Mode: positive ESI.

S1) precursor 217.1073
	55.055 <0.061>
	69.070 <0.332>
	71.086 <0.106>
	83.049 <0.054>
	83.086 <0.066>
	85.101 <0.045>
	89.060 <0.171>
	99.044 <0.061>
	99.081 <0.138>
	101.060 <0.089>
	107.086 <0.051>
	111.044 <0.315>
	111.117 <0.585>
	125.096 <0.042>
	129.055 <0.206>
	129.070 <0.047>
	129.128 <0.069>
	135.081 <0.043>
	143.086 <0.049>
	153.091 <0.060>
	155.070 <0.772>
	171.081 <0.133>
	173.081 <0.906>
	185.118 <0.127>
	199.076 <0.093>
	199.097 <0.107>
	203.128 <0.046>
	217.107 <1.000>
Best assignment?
Composition C10H17O5+; not identified further. Confidence 0.93. RT = 17.6 min.
Peak assignments: 217.107 C10H17O5+ precursor; 199.097 C10H15O4+ (H2O lost); 173.081 C8H13O4+ (C2H4O lost); 155.070 C8H11O3+ (C2H6O2 lost); 153.091 C9H13O2+ (CH2O2 + H2O lost); 135.081 C9H11O+ (CH6O4 lost); 129.128 C8H17O+ (C2O4 lost); 129.055 C6H9O3+ (C4H8O2 lost); 125.096 C8H13O+ (C2H4O4 lost); 111.117 C8H15+ (C2H2O5 lost); 111.044 C6H7O2+ (C4H10O3 lost); 107.086 C8H11+ (C2H6O5 lost); 101.060 C5H9O2+ (C5H8O3 lost); 99.081 C6H11O+ (C4H6O4 lost); 99.044 C5H7O2+ (C5H10O3 lost); 89.060 C4H9O2+ (C6H8O3 lost); 85.101 C6H13+ (C4H4O5 lost); 83.086 C6H11+ (C4H6O5 lost); 83.049 C5H7O+ (C5H10O4 lost); 71.086 C5H11+ (C5H6O5 lost); 69.070 C5H9+ (C5H8O5 lost); 55.055 C4H7+ (C6H10O5 lost)

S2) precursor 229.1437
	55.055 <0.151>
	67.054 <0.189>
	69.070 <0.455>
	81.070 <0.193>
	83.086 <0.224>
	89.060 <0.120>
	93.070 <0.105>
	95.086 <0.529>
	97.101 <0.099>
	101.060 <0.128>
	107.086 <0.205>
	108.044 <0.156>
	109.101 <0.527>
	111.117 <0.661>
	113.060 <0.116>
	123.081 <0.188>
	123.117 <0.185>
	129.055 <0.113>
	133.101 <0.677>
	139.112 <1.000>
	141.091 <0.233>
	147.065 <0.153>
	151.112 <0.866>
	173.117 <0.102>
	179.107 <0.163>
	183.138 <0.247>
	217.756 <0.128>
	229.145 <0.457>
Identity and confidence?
C12H21O4+; most likely C12H20O4 as [M+H]+. No structure assigned. Confidence 0.85. RT = 17.6 min.
Peak assignments: 229.145 C12H21O4+ precursor; 183.138 C11H19O2+ (CH2O2 lost); 179.107 C11H15O2+ (CH6O2 lost); 173.117 C9H17O3+ (C3H4O lost); 151.112 C10H15O+ (C2H6O3 lost); 147.065 C6H11O4+ (C6H10 lost); 141.091 C8H13O2+ (C4H8O2 lost); 139.112 C9H15O+ (C3H6O3 lost); 133.101 C10H13+ (C2H8O4 lost); 129.055 C6H9O3+ (C6H12O lost); 123.117 C9H15+ (C3H6O4 lost); 123.081 C8H11O+ (C4H10O3 lost); 113.060 C6H9O2+ (C6H12O2 lost); 111.117 C8H15+ (C4H6O4 lost); 109.101 C8H13+ (C4H8O4 lost); 107.086 C8H11+ (C4H10O4 lost); 101.060 C5H9O2+ (C7H12O2 lost); 97.101 C7H13+ (C5H8O4 lost); 95.086 C7H11+ (C5H10O4 lost); 93.070 C7H9+ (C5H12O4 lost); 89.060 C4H9O2+ (C8H12O2 lost); 83.086 C6H11+ (C6H10O4 lost); 81.070 C6H9+ (C6H12O4 lost); 69.070 C5H9+ (C7H12O4 lost); 67.054 C5H7+ (C7H14O4 lost); 55.055 C4H7+ (C8H14O4 lost)

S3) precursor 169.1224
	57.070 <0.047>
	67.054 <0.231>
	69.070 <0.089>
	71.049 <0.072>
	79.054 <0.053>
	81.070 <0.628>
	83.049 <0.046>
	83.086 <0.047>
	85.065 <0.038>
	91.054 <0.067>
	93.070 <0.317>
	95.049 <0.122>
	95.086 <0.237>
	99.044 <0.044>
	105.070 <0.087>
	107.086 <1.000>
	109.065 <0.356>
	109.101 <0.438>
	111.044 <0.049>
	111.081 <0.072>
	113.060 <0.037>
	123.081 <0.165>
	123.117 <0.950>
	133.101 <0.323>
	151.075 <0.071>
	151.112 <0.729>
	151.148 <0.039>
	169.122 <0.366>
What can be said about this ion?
Composition C10H17O2+; not identified further. Confidence 1.00. RT = 17.7 min.
Peak assignments: 169.122 C10H17O2+ precursor; 151.112 C10H15O+ (H2O lost); 133.101 C10H13+ (2 H2O lost); 123.117 C9H15+ (CH2O2 lost); 123.081 C8H11O+ (C2H6O lost); 111.081 C7H11O+ (C3H6O lost); 111.044 C6H7O2+ (C4H10 lost); 109.101 C8H13+ (C2H4O2 lost); 109.065 C7H9O+ (C3H8O lost); 107.086 C8H11+ (C2H6O2 lost); 105.070 C8H9+ (C2H8O2 lost); 99.044 C5H7O2+ (C5H10 lost); 95.086 C7H11+ (C3H6O2 lost); 95.049 C6H7O+ (C4H10O lost); 93.070 C7H9+ (C3H8O2 lost); 91.054 C7H7+ (C3H10O2 lost); 83.086 C6H11+ (C4H6O2 lost); 83.049 C5H7O+ (C5H10O lost); 81.070 C6H9+ (C4H8O2 lost); 79.054 C6H7+ (C4H10O2 lost); 71.049 C4H7O+ (C6H10O lost); 69.070 C5H9+ (C5H8O2 lost); 67.054 C5H7+ (C5H10O2 lost); 57.070 C4H9+ (C6H8O2 lost)

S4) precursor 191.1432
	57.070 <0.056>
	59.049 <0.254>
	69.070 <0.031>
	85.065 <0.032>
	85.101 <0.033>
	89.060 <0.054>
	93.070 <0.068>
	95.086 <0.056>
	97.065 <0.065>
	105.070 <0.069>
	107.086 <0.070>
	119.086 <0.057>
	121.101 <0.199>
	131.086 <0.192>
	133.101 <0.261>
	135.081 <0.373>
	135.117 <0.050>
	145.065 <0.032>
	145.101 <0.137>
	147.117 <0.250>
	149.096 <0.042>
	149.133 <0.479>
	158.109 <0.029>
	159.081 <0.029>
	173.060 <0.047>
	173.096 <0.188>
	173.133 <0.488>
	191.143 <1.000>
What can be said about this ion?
Composition C13H19O+; not identified further. Confidence 1.00. RT = 17.7 min.
Peak assignments: 191.143 C13H19O+ precursor; 173.133 C13H17+ (H2O lost); 149.133 C11H17+ (C2H2O lost); 149.096 C10H13O+ (C3H6 lost); 147.117 C11H15+ (C2H4O lost); 145.101 C11H13+ (C2H6O lost); 135.117 C10H15+ (C3H4O lost); 135.081 C9H11O+ (C4H8 lost); 133.101 C10H13+ (C3H6O lost); 131.086 C10H11+ (C3H8O lost); 119.086 C9H11+ (C4H8O lost); 107.086 C8H11+ (C5H8O lost); 105.070 C8H9+ (C5H10O lost); 97.065 C6H9O+ (C7H10 lost); 95.086 C7H11+ (C6H8O lost); 93.070 C7H9+ (C6H10O lost); 85.101 C6H13+ (C7H6O lost); 85.065 C5H9O+ (C8H10 lost); 69.070 C5H9+ (C8H10O lost); 59.049 C3H7O+ (C10H12 lost); 57.070 C4H9+ (C9H10O lost)

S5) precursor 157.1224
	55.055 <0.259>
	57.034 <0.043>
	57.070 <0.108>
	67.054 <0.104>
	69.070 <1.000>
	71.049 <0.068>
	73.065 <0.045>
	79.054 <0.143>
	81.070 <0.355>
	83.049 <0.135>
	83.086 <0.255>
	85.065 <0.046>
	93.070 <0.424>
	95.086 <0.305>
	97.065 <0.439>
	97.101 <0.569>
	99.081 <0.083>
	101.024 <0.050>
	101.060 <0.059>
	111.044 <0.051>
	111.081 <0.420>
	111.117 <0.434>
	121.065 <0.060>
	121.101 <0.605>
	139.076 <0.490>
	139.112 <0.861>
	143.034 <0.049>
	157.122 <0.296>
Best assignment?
C9H17O2+; most likely C9H16O2 as [M+H]+. No structure assigned. Confidence 0.93. RT = 17.7 min.
Chance of each structure for C9H16O2 [M+H]+: Delta-nonalactone, CCCCC1CCCC(=O)O1: 0.10; Allyl hexanoate, C=CCOC(=O)CCCCC: 0.08; Hept-trans-2-en-1-yl acetate, CCCCC=CCOC(C)=O: 0.06; 8-ethyloxocan-2-one, CCC1CCCCCC(=O)O1: 0.06; -Nonanolactone, CCCCCC1CCC(=O)O1: 0.05; other: 0.65
Peak assignments: 157.122 C9H17O2+ precursor; 139.112 C9H15O+ (H2O lost); 111.117 C8H15+ (CH2O2 lost); 111.081 C7H11O+ (C2H6O lost); 101.060 C5H9O2+ (C4H8 lost); 99.081 C6H11O+ (C3H6O lost); 97.101 C7H13+ (C2H4O2 lost); 97.065 C6H9O+ (C3H8O lost); 95.086 C7H11+ (C2H6O2 lost); 93.070 C7H9+ (C2H8O2 lost); 85.065 C5H9O+ (C4H8O lost); 83.086 C6H11+ (C3H6O2 lost); 83.049 C5H7O+ (C4H10O lost); 81.070 C6H9+ (C3H8O2 lost); 79.054 C6H7+ (C3H10O2 lost); 73.065 C4H9O+ (C5H8O lost); 71.049 C4H7O+ (C5H10O lost); 69.070 C5H9+ (C4H8O2 lost); 67.054 C5H7+ (C4H10O2 lost); 57.070 C4H9+ (C5H8O2 lost); 57.034 C3H5O+ (C6H12O lost); 55.055 C4H7+ (C5H10O2 lost)

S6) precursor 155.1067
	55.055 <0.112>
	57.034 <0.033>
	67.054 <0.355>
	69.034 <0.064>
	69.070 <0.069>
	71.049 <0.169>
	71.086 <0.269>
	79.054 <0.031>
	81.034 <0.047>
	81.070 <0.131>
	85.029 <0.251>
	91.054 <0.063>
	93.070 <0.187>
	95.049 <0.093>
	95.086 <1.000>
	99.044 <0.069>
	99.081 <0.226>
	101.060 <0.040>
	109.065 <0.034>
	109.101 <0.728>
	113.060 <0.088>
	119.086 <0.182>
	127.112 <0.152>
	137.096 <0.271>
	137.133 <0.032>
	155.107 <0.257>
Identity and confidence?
Composition C9H15O2+; not identified further. Confidence 1.00. RT = 17.7 min.
Peak assignments: 155.107 C9H15O2+ precursor; 137.096 C9H13O+ (H2O lost); 127.112 C8H15O+ (CO lost); 119.086 C9H11+ (2 H2O lost); 113.060 C6H9O2+ (C3H6 lost); 109.101 C8H13+ (CH2O2 lost); 99.081 C6H11O+ (C3H4O lost); 99.044 C5H7O2+ (C4H8 lost); 95.086 C7H11+ (C2H4O2 lost); 95.049 C6H7O+ (C3H8O lost); 93.070 C7H9+ (C2H6O2 lost); 91.054 C7H7+ (C2H8O2 lost); 85.029 C4H5O2+ (C5H10 lost); 81.070 C6H9+ (C3H6O2 lost); 81.034 C5H5O+ (C4H10O lost); 71.086 C5H11+ (C4H4O2 lost); 71.049 C4H7O+ (C5H8O lost); 69.070 C5H9+ (C4H6O2 lost); 69.034 C4H5O+ (C5H10O lost); 67.054 C5H7+ (C4H8O2 lost); 55.055 C4H7+ (C5H8O2 lost)

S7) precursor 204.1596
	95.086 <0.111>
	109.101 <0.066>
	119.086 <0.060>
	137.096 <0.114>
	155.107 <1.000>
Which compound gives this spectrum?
Composition C10H22NO3+; not identified further. Confidence 1.00. RT = 17.7 min.
Peak assignments: 155.107 C9H15O2+ (CH7NO lost); 137.096 C9H13O+ (CH9NO2 lost); 119.086 C9H11+ (CH11NO3 lost); 109.101 C8H13+ (C2H9NO3 lost); 95.086 C7H11+ (C3H11NO3 lost)

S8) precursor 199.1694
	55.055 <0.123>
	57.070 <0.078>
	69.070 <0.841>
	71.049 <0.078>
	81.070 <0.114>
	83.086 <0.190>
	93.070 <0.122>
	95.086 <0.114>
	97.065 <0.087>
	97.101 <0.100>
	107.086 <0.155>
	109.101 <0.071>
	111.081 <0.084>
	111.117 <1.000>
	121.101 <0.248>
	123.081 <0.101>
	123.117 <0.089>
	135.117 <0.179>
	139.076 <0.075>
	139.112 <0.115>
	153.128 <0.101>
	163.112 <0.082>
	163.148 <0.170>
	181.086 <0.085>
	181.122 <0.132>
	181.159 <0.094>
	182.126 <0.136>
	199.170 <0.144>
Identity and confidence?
C12H23O2+; most likely C12H22O2 as [M+H]+. No structure assigned. Confidence 0.85. RT = 17.7 min.
Chance of each structure for C12H22O2 [M+H]+: 5-Dodecanolide, CCCCCCCC1CCCC(=O)O1: 0.15; [(Z)-oct-4-enyl] 2-methylpropanoate, CCCC=CCCCOC(=O)C(C)C: 0.06; other: 0.79
Peak assignments: 199.170 C12H23O2+ precursor; 181.159 C12H21O+ (H2O lost); 163.148 C12H19+ (2 H2O lost); 153.128 C10H17O+ (C2H6O lost); 139.112 C9H15O+ (C3H8O lost); 135.117 C10H15+ (C2H8O2 lost); 123.117 C9H15+ (C3H8O2 lost); 111.117 C8H15+ (C4H8O2 lost); 111.081 C7H11O+ (C5H12O lost); 109.101 C8H13+ (C4H10O2 lost); 107.086 C8H11+ (C4H12O2 lost); 97.101 C7H13+ (C5H10O2 lost); 97.065 C6H9O+ (C6H14O lost); 95.086 C7H11+ (C5H12O2 lost); 93.070 C7H9+ (C5H14O2 lost); 83.086 C6H11+ (C6H12O2 lost); 81.070 C6H9+ (C6H14O2 lost); 71.049 C4H7O+ (C8H16O lost); 69.070 C5H9+ (C7H14O2 lost); 57.070 C4H9+ (C8H14O2 lost); 55.055 C4H7+ (C8H16O2 lost)

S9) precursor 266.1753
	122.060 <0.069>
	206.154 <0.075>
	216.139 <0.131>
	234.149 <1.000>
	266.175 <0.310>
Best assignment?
Composition C15H24NO3+; not identified further. Confidence 1.00. RT = 17.7 min.
Peak assignments: 266.175 C15H24NO3+ precursor; 234.149 C14H20NO2+ (CH4O lost); 216.139 C14H18NO+ (CH6O2 lost); 206.154 C13H20NO+ (C2H4O2 lost); 122.060 C7H8NO+ (C8H16O2 lost)

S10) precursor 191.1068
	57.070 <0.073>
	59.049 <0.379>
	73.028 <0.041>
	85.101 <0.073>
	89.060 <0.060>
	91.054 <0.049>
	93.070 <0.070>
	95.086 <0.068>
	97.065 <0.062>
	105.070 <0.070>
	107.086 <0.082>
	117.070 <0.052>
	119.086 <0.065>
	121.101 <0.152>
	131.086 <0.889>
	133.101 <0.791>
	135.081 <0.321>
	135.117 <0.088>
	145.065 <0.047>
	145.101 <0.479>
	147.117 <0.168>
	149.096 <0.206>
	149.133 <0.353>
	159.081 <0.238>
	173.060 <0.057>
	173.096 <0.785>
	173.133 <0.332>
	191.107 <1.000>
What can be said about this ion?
Composition C12H15O2+; not identified further. Confidence 1.00. RT = 17.7 min.
Peak assignments: 191.107 C12H15O2+ precursor; 173.096 C12H13O+ (H2O lost); 159.081 C11H11O+ (CH4O lost); 149.096 C10H13O+ (C2H2O lost); 147.117 C11H15+ (CO2 lost); 145.101 C11H13+ (CH2O2 lost); 145.065 C10H9O+ (C2H6O lost); 135.117 C10H15+ (C2O2 lost); 135.081 C9H11O+ (C3H4O lost); 133.101 C10H13+ (C2H2O2 lost); 131.086 C10H11+ (C2H4O2 lost); 119.086 C9H11+ (C3H4O2 lost); 117.070 C9H9+ (C3H6O2 lost); 107.086 C8H11+ (C4H4O2 lost); 105.070 C8H9+ (C4H6O2 lost); 97.065 C6H9O+ (C6H6O lost); 95.086 C7H11+ (C5H4O2 lost); 93.070 C7H9+ (C5H6O2 lost); 91.054 C7H7+ (C5H8O2 lost); 73.028 C3H5O2+ (C9H10 lost); 59.049 C3H7O+ (C9H8O lost); 57.070 C4H9+ (C8H6O2 lost)

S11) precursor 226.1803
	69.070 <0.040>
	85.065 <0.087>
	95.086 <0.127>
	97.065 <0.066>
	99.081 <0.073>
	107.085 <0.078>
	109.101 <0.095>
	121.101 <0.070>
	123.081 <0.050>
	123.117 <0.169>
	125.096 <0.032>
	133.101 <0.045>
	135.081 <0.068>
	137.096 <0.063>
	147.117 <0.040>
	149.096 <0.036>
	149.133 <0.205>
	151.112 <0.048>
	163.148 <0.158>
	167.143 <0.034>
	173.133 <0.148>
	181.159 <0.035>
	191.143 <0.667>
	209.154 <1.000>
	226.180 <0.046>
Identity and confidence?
Composition C13H24NO2+; not identified further. Confidence 1.00. RT = 17.7 min.
Peak assignments: 226.180 C13H24NO2+ precursor; 209.154 C13H21O2+ (NH3 lost); 191.143 C13H19O+ (H2O + NH3 lost); 173.133 C13H17+ (2 H2O + NH3 lost); 163.148 C12H19+ (CH5NO2 lost); 151.112 C10H15O+ (C3H9NO lost); 149.133 C11H17+ (C2H7NO2 lost); 137.096 C9H13O+ (C4H11NO lost); 133.101 C10H13+ (C3H11NO2 lost); 123.117 C9H15+ (C4H9NO2 lost); 123.081 C8H11O+ (C5H13NO lost); 109.101 C8H13+ (C5H11NO2 lost); 107.085 C8H11+ (C5H13NO2 lost); 99.081 C6H11O+ (C7H13NO lost); 97.065 C6H9O+ (C7H15NO lost); 95.086 C7H11+ (C6H13NO2 lost); 85.065 C5H9O+ (C8H15NO lost); 69.070 C5H9+ (C8H15NO2 lost)

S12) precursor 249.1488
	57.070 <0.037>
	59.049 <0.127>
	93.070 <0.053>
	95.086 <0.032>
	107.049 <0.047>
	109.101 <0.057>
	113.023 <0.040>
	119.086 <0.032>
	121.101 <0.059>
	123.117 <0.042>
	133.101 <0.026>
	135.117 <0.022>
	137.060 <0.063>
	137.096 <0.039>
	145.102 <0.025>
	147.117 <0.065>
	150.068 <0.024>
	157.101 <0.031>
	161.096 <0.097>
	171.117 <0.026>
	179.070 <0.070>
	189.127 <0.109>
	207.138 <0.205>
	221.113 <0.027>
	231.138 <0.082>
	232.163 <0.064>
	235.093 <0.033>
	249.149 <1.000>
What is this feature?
Composition C15H21O3+; not identified further. Confidence 1.00. RT = 17.7 min.
Peak assignments: 249.149 C15H21O3+ precursor; 231.138 C15H19O2+ (H2O lost); 207.138 C13H19O2+ (C2H2O lost); 189.127 C13H17O+ (C2H4O2 lost); 179.070 C10H11O3+ (C5H10 lost); 171.117 C13H15+ (C2H6O3 lost); 161.096 C11H13O+ (C4H8O2 lost); 157.101 C12H13+ (C3H8O3 lost); 150.068 C9H10O2+•; 147.117 C11H15+ (C4H6O3 lost); 145.102 C11H13+ (C4H8O3 lost); 137.096 C9H13O+ (C6H8O2 lost); 137.060 C8H9O2+ (C7H12O lost); 135.117 C10H15+ (C5H6O3 lost); 133.101 C10H13+ (C5H8O3 lost); 123.117 C9H15+ (C6H6O3 lost); 119.086 C9H11+ (C6H10O3 lost); 113.023 C5H5O3+ (C10H16 lost); 109.101 C8H13+ (C7H8O3 lost); 107.049 C7H7O+ (C8H14O2 lost); 95.086 C7H11+ (C8H10O3 lost); 93.070 C7H9+ (C8H12O3 lost); 59.049 C3H7O+ (C12H14O2 lost); 57.070 C4H9+ (C11H12O3 lost)

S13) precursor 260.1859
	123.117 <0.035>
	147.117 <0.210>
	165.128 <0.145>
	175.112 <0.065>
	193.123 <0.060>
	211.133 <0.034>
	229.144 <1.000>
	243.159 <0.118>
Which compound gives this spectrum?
Composition C13H26NO4+; not identified further. Confidence 1.00. RT = 17.8 min.
Peak assignments: 243.159 C13H23O4+ (NH3 lost); 229.144 C12H21O4+ (CH5N lost); 193.123 C12H17O2+ (CH9NO2 lost); 175.112 C12H15O+ (CH11NO3 lost); 165.128 C11H17O+ (C2H9NO3 lost); 147.117 C11H15+ (C2H11NO4 lost)

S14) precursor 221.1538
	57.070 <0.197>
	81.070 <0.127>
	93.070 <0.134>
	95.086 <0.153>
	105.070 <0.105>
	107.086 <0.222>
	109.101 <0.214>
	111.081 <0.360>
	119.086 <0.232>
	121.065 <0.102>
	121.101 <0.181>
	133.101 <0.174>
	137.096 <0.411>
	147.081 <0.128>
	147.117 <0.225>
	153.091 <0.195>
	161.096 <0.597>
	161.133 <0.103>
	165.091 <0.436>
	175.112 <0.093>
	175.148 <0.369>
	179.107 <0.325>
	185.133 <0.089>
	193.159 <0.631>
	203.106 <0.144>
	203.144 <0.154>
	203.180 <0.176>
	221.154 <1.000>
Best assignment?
Composition C14H21O2+; not identified further. Confidence 1.00. RT = 17.8 min.
Peak assignments: 221.154 C14H21O2+ precursor; 203.144 C14H19O+ (H2O lost); 193.159 C13H21O+ (CO lost); 185.133 C14H17+ (2 H2O lost); 179.107 C11H15O2+ (C3H6 lost); 175.148 C13H19+ (CH2O2 lost); 175.112 C12H15O+ (C2H6O lost); 165.091 C10H13O2+ (C4H8 lost); 161.133 C12H17+ (C2H4O2 lost); 161.096 C11H13O+ (C3H8O lost); 153.091 C9H13O2+ (C5H8 lost); 147.117 C11H15+ (C3H6O2 lost); 147.081 C10H11O+ (C4H10O lost); 137.096 C9H13O+ (C5H8O lost); 133.101 C10H13+ (C4H8O2 lost); 121.065 C8H9O+ (C6H12O lost); 119.086 C9H11+ (C5H10O2 lost); 111.081 C7H11O+ (C7H10O lost); 109.101 C8H13+ (C6H8O2 lost); 107.086 C8H11+ (C6H10O2 lost); 105.070 C8H9+ (C6H12O2 lost); 95.086 C7H11+ (C7H10O2 lost); 93.070 C7H9+ (C7H12O2 lost); 81.070 C6H9+ (C8H12O2 lost); 57.070 C4H9+ (C10H12O2 lost)

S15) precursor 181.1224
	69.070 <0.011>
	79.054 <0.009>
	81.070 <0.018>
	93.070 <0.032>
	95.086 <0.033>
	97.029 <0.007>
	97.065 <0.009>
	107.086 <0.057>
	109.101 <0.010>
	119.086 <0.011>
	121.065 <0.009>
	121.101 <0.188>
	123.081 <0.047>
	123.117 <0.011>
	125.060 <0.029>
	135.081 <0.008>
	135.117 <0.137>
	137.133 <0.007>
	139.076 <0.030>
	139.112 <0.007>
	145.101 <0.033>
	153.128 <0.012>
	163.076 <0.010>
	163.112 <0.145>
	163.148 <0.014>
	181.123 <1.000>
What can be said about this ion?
Neutral formula C11H16O2 ([M+H]+); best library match Dihydroactinidiolide, SMILES CC1(C)CCCC2(C)OC(=O)C=C12. RT = 17.8 min.
Peak assignments: 181.123 C11H17O2+ precursor; 163.112 C11H15O+ (H2O lost); 153.128 C10H17O+ (CO lost); 145.101 C11H13+ (2 H2O lost); 139.076 C8H11O2+ (C3H6 lost); 137.133 C10H17+ (CO2 lost); 135.117 C10H15+ (CH2O2 lost); 125.060 C7H9O2+ (C4H8 lost); 123.081 C8H11O+ (C3H6O lost); 121.065 C8H9O+ (C3H8O lost); 119.086 C9H11+ (C2H6O2 lost); 109.101 C8H13+ (C3H4O2 lost); 107.086 C8H11+ (C3H6O2 lost); 97.065 C6H9O+ (C5H8O lost); 95.086 C7H11+ (C4H6O2 lost); 93.070 C7H9+ (C4H8O2 lost); 81.070 C6H9+ (C5H8O2 lost); 79.054 C6H7+ (C5H10O2 lost); 69.070 C5H9+ (C6H8O2 lost)

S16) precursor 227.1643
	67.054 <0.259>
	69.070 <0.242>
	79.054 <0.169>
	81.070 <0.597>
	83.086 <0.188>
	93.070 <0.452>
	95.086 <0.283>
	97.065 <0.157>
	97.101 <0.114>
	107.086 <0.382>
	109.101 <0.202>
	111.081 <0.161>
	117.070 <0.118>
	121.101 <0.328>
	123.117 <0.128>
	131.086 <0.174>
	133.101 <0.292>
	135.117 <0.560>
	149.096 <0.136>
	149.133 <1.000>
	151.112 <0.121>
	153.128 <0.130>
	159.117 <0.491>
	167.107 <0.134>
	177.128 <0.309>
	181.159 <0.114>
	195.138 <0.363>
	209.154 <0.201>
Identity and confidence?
C13H23O3+; most likely C13H22O3 as [M+H]+. No structure assigned. Confidence 0.77. RT = 17.8 min.
Chance of each structure for C13H22O3 [M+H]+: Methyl dihydrojasmonate, CCCCCC1C(=O)CCC1CC(=O)OC: 0.21; other: 0.79
Peak assignments: 209.154 C13H21O2+ (H2O lost); 195.138 C12H19O2+ (CH4O lost); 181.159 C12H21O+ (CH2O2 lost); 177.128 C12H17O+ (CH6O2 lost); 167.107 C10H15O2+ (C3H8O lost); 159.117 C12H15+ (CH8O3 lost); 153.128 C10H17O+ (C3H6O2 lost); 151.112 C10H15O+ (C3H8O2 lost); 149.133 C11H17+ (C2H6O3 lost); 149.096 C10H13O+ (C3H10O2 lost); 135.117 C10H15+ (C3H8O3 lost); 133.101 C10H13+ (C3H10O3 lost); 131.086 C10H11+ (C3H12O3 lost); 123.117 C9H15+ (C4H8O3 lost); 117.070 C9H9+ (C4H14O3 lost); 111.081 C7H11O+ (C6H12O2 lost); 109.101 C8H13+ (C5H10O3 lost); 107.086 C8H11+ (C5H12O3 lost); 97.101 C7H13+ (C6H10O3 lost); 97.065 C6H9O+ (C7H14O2 lost); 95.086 C7H11+ (C6H12O3 lost); 93.070 C7H9+ (C6H14O3 lost); 83.086 C6H11+ (C7H12O3 lost); 81.070 C6H9+ (C7H14O3 lost); 79.054 C6H7+ (C7H16O3 lost); 69.070 C5H9+ (C8H14O3 lost); 67.054 C5H7+ (C8H16O3 lost)

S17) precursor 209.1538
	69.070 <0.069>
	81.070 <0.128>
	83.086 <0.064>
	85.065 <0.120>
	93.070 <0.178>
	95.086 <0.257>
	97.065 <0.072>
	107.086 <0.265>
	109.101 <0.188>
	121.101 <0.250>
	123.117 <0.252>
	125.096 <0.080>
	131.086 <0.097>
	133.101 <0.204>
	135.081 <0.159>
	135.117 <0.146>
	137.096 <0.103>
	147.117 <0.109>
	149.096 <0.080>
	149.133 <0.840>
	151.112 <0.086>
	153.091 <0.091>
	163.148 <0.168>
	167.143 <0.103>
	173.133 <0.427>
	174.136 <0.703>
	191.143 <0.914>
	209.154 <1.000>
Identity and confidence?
Composition C13H21O2+; not identified further. Confidence 1.00. RT = 17.9 min.
Chance of each structure for C13H20O2 [M+H]+: CC(=O)C=CC12OC1(C)CCCC2(C)C: 0.11; 3,3,5-trimethyl-4-[(E)-3-oxobut-1-enyl]cyclohexan-1-one, CC(=O)C=CC1C(C)CC(=O)CC1(C)C: 0.03; other: 0.86
Peak assignments: 209.154 C13H21O2+ precursor; 191.143 C13H19O+ (H2O lost); 173.133 C13H17+ (2 H2O lost); 167.143 C11H19O+ (C2H2O lost); 163.148 C12H19+ (CH2O2 lost); 153.091 C9H13O2+ (C4H8 lost); 151.112 C10H15O+ (C3H6O lost); 149.133 C11H17+ (C2H4O2 lost); 149.096 C10H13O+ (C3H8O lost); 147.117 C11H15+ (C2H6O2 lost); 137.096 C9H13O+ (C4H8O lost); 135.117 C10H15+ (C3H6O2 lost); 135.081 C9H11O+ (C4H10O lost); 133.101 C10H13+ (C3H8O2 lost); 131.086 C10H11+ (C3H10O2 lost); 125.096 C8H13O+ (C5H8O lost); 123.117 C9H15+ (C4H6O2 lost); 109.101 C8H13+ (C5H8O2 lost); 107.086 C8H11+ (C5H10O2 lost); 97.065 C6H9O+ (C7H12O lost); 95.086 C7H11+ (C6H10O2 lost); 93.070 C7H9+ (C6H12O2 lost); 85.065 C5H9O+ (C8H12O lost); 83.086 C6H11+ (C7H10O2 lost); 81.070 C6H9+ (C7H12O2 lost); 69.070 C5H9+ (C8H12O2 lost)

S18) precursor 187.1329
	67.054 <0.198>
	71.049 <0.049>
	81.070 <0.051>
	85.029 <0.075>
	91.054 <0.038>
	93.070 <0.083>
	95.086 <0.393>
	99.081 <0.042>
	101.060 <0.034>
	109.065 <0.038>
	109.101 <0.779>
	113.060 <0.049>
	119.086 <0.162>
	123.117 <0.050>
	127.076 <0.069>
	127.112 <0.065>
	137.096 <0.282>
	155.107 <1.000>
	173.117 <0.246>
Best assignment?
Composition C10H19O3+; not identified further. Confidence 1.00. RT = 17.9 min.
Peak assignments: 173.117 C9H17O3+ (CH2 lost); 155.107 C9H15O2+ (CH4O lost); 137.096 C9H13O+ (CH6O2 lost); 127.112 C8H15O+ (C2H4O2 lost); 127.076 C7H11O2+ (C3H8O lost); 123.117 C9H15+ (CH2O2 + H2O lost); 119.086 C9H11+ (CH8O3 lost); 113.060 C6H9O2+ (C4H10O lost); 109.101 C8H13+ (C2H6O3 lost); 99.081 C6H11O+ (C4H8O2 lost); 95.086 C7H11+ (C3H8O3 lost); 93.070 C7H9+ (C3H10O3 lost); 85.029 C4H5O2+ (C6H14O lost); 81.070 C6H9+ (C4H10O3 lost); 71.049 C4H7O+ (C6H12O2 lost); 67.054 C5H7+ (C5H12O3 lost)

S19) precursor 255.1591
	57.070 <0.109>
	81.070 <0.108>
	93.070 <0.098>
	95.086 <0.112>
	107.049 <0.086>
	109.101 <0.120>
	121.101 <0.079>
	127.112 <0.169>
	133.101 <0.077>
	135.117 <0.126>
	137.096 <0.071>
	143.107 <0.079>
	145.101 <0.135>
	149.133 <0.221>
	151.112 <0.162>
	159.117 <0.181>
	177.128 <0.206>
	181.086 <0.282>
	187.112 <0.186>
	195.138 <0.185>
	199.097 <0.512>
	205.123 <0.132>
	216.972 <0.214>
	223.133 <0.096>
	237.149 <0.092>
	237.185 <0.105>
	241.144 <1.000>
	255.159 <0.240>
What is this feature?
Composition C14H23O4+; not identified further. Confidence 0.98. RT = 17.9 min.
Peak assignments: 255.159 C14H23O4+ precursor; 241.144 C13H21O4+ (CH2 lost); 237.149 C14H21O3+ (H2O lost); 223.133 C13H19O3+ (CH4O lost); 205.123 C13H17O2+ (CH6O2 lost); 199.097 C10H15O4+ (C4H8 lost); 195.138 C12H19O2+ (C2H4O2 lost); 187.112 C13H15O+ (CH8O3 lost); 181.086 C10H13O3+ (C4H10O lost); 177.128 C12H17O+ (C2H6O3 lost); 159.117 C12H15+ (C2H8O4 lost); 151.112 C10H15O+ (C4H8O3 lost); 149.133 C11H17+ (C3H6O4 lost); 145.101 C11H13+ (C3H10O4 lost); 143.107 C8H15O2+ (C6H8O2 lost); 137.096 C9H13O+ (C5H10O3 lost); 135.117 C10H15+ (C4H8O4 lost); 133.101 C10H13+ (C4H10O4 lost); 127.112 C8H15O+ (C6H8O3 lost); 109.101 C8H13+ (C6H10O4 lost); 107.049 C7H7O+ (C7H16O3 lost); 95.086 C7H11+ (C7H12O4 lost); 93.070 C7H9+ (C7H14O4 lost); 81.070 C6H9+ (C8H14O4 lost); 57.070 C4H9+ (C10H14O4 lost)

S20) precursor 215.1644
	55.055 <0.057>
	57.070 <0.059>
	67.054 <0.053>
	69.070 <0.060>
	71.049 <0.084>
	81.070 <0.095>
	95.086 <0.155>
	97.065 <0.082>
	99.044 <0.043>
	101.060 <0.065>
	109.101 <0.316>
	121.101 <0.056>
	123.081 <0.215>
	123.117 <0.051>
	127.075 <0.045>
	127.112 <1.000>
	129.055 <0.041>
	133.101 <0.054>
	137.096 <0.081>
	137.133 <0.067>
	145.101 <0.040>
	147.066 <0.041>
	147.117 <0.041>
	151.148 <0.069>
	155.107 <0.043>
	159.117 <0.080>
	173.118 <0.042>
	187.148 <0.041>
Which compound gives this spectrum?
C12H23O3+; most likely C12H22O3 as [M+H]+. No structure assigned. Confidence 0.93. RT = 18.0 min.
Peak assignments: 173.118 C9H17O3+ (C3H6 lost); 155.107 C9H15O2+ (C3H8O lost); 151.148 C11H19+ (CH2O2 + H2O lost); 147.117 C11H15+ (CH8O3 lost); 137.133 C10H17+ (C2H6O3 lost); 137.096 C9H13O+ (C3H10O2 lost); 133.101 C10H13+ (C2H10O3 lost); 129.055 C6H9O3+ (C6H14 lost); 127.112 C8H15O+ (C4H8O2 lost); 127.075 C7H11O2+ (C5H12O lost); 123.117 C9H15+ (C3H8O3 lost); 109.101 C8H13+ (C4H10O3 lost); 101.060 C5H9O2+ (C7H14O lost); 99.044 C5H7O2+ (C7H16O lost); 97.065 C6H9O+ (C6H14O2 lost); 95.086 C7H11+ (C5H12O3 lost); 81.070 C6H9+ (C6H14O3 lost); 71.049 C4H7O+ (C8H16O2 lost); 69.070 C5H9+ (C7H14O3 lost); 67.054 C5H7+ (C7H16O3 lost); 57.070 C4H9+ (C8H14O3 lost); 55.055 C4H7+ (C8H16O3 lost)

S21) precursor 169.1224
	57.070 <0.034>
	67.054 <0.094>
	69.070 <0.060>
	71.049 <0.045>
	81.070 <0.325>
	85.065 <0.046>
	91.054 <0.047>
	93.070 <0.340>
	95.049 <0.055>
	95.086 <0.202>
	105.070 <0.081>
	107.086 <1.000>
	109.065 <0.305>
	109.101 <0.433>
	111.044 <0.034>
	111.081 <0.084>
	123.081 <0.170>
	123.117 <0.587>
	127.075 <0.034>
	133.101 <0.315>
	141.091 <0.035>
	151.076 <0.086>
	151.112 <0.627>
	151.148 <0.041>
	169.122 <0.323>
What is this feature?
Composition C10H17O2+; not identified further. Confidence 1.00. RT = 18.0 min.
Peak assignments: 169.122 C10H17O2+ precursor; 151.112 C10H15O+ (H2O lost); 133.101 C10H13+ (2 H2O lost); 123.117 C9H15+ (CH2O2 lost); 123.081 C8H11O+ (C2H6O lost); 111.081 C7H11O+ (C3H6O lost); 109.101 C8H13+ (C2H4O2 lost); 109.065 C7H9O+ (C3H8O lost); 107.086 C8H11+ (C2H6O2 lost); 105.070 C8H9+ (C2H8O2 lost); 95.086 C7H11+ (C3H6O2 lost); 95.049 C6H7O+ (C4H10O lost); 93.070 C7H9+ (C3H8O2 lost); 91.054 C7H7+ (C3H10O2 lost); 85.065 C5H9O+ (C5H8O lost); 81.070 C6H9+ (C4H8O2 lost); 71.049 C4H7O+ (C6H10O lost); 69.070 C5H9+ (C5H8O2 lost); 67.054 C5H7+ (C5H10O2 lost)

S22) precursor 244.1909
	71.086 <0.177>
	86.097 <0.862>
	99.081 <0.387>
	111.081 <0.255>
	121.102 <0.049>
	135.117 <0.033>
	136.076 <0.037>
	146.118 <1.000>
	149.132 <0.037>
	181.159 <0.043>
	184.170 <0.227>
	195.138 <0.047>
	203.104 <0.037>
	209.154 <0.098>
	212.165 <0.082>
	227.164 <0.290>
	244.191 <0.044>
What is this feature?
Composition C13H26NO3+; not identified further. Confidence 1.00. RT = 18.0 min.
Peak assignments: 244.191 C13H26NO3+ precursor; 227.164 C13H23O3+ (NH3 lost); 212.165 C12H22NO2+ (CH4O lost); 209.154 C13H21O2+ (H2O + NH3 lost); 195.138 C12H19O2+ (CH7NO lost); 184.170 C11H22NO+ (C2H4O2 lost); 181.159 C12H21O+ (CH5NO2 lost); 146.118 C7H16NO2+ (C6H10O lost); 111.081 C7H11O+ (C6H15NO2 lost); 99.081 C6H11O+ (C7H15NO2 lost); 86.097 C5H12N+ (C8H14O3 lost); 71.086 C5H11+ (C8H15NO3 lost)

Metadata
Listed for the study as a whole: Synechococcus, environmental samples
Acquired on: Q Exactive HF
Preparation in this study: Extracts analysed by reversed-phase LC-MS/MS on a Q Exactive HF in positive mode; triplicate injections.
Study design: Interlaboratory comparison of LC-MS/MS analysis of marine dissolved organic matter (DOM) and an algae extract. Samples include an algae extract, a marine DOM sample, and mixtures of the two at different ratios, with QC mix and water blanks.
Method: positive mode LC-MS/MS, Q Exactive HF
Material: algae extract
Study: DOM Interlab-LCMS 2021 - Lab24
MassIVE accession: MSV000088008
